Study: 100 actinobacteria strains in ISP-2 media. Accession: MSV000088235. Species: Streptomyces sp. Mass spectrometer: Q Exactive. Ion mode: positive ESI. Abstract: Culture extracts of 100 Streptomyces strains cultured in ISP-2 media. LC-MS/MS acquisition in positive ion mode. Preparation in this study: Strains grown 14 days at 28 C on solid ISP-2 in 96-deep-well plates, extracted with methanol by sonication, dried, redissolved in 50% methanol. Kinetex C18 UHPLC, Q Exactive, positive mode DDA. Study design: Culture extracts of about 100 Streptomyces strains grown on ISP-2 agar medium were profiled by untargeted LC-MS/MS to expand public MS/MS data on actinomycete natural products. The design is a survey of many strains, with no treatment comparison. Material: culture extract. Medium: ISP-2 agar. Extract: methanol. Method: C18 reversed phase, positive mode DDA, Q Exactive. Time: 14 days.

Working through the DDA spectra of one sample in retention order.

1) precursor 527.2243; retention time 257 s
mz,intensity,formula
102.0551,27,C4H8NO2+
120.0657,8,C4H10NO3+
127.0756,100,C7H11O2+
136.0395,17,C7H6NO2+
164.0345,93,C8H6NO3+
182.0451,16,C8H8NO4+
209.0924,14,C10H13N2O3+
237.0874,73,C11H13N2O4+
265.0823,75,C12H13N2O5+
283.0929,31,C12H15N2O6+
Assignment: The ion is C24H35N2O11+. (p = 0.97)

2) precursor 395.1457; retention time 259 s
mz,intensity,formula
136.0395,31,C7H6NO2+
154.0501,6,C7H8NO3+
164.0345,89,C8H6NO3+
182.0451,19,C8H8NO4+
209.0924,20,C10H13N2O3+
219.0769,10,C11H11N2O3+
237.0874,100,C11H13N2O4+
238.0911,7,
265.0824,43,C12H13N2O5+
349.1400,9,C17H21N2O6+
Assignment: C18H23N2O8+; most likely C18H22N2O8 as [M+H]+. No structure assigned. (p = 0.99).
Candidates for C18H22N2O8 [M+H]+, with the chance of each: CC1OC(=O)C(C)C(O)C(C)OC(=O)C1NC(=O)c1cccc(NC=O)c1O 0.48; CCC1C(=O)OC(C)C(NC(=O)c2cccc(NC=O)c2O)C(=O)OCC1O (in silico) 0.04; none of these 0.48

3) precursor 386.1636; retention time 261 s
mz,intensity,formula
146.0273,85,C5H8NO2S+
241.1437,41,C13H21O4+
253.1262,41,C14H21O2S+
270.1526,54,C14H24NO2S+
280.1368,44,C15H22NO2S+
298.1477,100,C15H24NO3S+
317.1423,86,C15H25O5S+
322.1477,50,C17H24NO3S+
340.1582,43,C17H26NO4S+
368.1531,42,C18H26NO5S+
Assignment: C18H28NO6S+; most likely C18H27NO6S as [M+H]+. No structure assigned. (p = 0.83)

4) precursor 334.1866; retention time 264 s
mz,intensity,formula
101.0599,66,C5H9O2+
109.0650,56,C7H9O+
111.0807,40,C7H11O+
113.0599,100,C6H9O2+
115.0756,58,C6H11O2+
123.0807,54,C8H11O+
131.0705,73,C6H11O3+
137.0963,28,C9H13O+
149.0600,41,C9H9O2+
169.0863,43,C9H13O3+
Assignment: Best ion formula, uncertain: C15H28NO7+. (p = 0.88)

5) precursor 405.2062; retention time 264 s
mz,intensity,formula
122.0272,26,C3H8NO2S+
130.0501,35,C5H8NO3+
146.0272,9,C5H8NO2S+
147.1170,11,C11H15+
162.0222,100,C5H8NO3S+
164.0378,61,C5H10NO3S+
189.1276,14,C13H17O+
207.1382,24,C13H19O2+
225.1489,18,C13H21O3+
388.1793,6,C18H30NO6S+
Assignment: C18H33N2O6S+; most likely C18H29NO6S as [M+NH4]+. No structure assigned. Likely class: Carboxylic acids and derivatives. (p = 0.98)

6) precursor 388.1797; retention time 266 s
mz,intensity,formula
122.0272,38,C3H8NO2S+
130.0501,35,C5H8NO3+
133.0650,6,C9H9O+
146.0273,9,C5H8NO2S+
147.1170,13,C11H15+
162.0222,100,C5H8NO3S+
164.0378,42,C5H10NO3S+
189.1277,15,C13H17O+
207.1383,15,C13H19O2+
225.1489,9,C13H21O3+
Assignment: The ion is C18H30NO6S+. (p = 1.00)

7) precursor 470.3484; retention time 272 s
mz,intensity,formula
125.0599,2,
139.0756,2,
149.1328,11,C11H17+
153.0912,3,
163.1484,13,C12H19+
191.1433,21,C13H19O+
209.1539,100,C13H21O2+
210.1572,8,
261.1272,5,
373.2161,15,
Assignment: C26H48NO6+; most likely C26H44O6 as [M+NH4]+. No structure assigned. (p = 0.92)

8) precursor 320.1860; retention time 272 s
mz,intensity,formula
120.0446,100,C7H6NO+
121.0479,4,
121.1013,3,C9H13+
136.0759,3,C8H10NO+
149.0963,8,C10H13O+
163.1120,13,C11H15O+
191.1069,19,C12H15O2+
266.1544,6,C18H20NO+
284.1649,7,C18H22NO2+
302.1754,5,C18H24NO3+
Assignment: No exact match. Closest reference: 9-(4-Aminophenyl)-3,7-dihydroxy-2,4,6-trimethyl-9-oxo-nonanoic acid, CC(CC(C)C(O)C(C)C(=O)O)C(O)CC(=O)c1ccc(N)cc1 ([M+H]+ 338.1962), shifted by -18.0106 (-H2O). Ion formula C18H26NO4+. Treat the relationship as a lead only.
